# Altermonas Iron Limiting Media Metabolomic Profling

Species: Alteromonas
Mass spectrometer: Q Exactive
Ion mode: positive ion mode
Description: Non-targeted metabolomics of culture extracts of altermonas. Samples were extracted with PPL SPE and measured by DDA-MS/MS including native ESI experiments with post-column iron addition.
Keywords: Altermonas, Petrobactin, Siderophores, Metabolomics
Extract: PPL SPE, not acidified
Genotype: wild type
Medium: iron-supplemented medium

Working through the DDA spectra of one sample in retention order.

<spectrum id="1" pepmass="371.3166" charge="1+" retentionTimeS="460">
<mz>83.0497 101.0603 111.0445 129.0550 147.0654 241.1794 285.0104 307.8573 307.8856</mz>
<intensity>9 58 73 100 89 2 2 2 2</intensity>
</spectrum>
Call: Level 3: C22H42O4 | [M+H]+ | Di(2-ethylhexyl) adipate or isomer | C(CCCC(=O)OCC(CC)CCCC)C(=O)OCC(CC)CCCC. Compound class: Fatty Acyls.

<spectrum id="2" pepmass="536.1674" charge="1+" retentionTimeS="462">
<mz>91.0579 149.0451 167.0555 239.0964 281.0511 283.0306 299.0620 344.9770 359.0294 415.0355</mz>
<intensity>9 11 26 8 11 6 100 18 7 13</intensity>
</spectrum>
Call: No annotation.

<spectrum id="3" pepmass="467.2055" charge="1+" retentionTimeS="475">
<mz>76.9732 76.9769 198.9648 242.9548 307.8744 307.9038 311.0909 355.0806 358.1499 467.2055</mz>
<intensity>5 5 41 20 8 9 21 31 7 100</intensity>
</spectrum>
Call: Not annotated.

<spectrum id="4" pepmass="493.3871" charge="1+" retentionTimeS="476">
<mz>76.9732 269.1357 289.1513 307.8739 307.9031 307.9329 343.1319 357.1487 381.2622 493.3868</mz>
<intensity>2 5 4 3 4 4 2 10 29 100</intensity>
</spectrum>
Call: C28H54NaO5+; most likely C28H54O5 as [M+Na]+. No structure assigned.
Structure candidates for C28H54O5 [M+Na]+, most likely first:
- 2-ethylhexyl 6-[6-(2-ethylhexoxy)-6-oxohexoxy]hexanoate, CCCCC(CC)COC(=O)CCCCCOCCCCCC(=O)OCC(CC)CCCC, p=24%
- none of these, p=76%

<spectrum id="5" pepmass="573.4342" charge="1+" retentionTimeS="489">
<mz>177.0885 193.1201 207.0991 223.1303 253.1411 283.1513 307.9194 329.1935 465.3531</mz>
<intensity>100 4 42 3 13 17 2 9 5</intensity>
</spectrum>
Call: Not annotated.
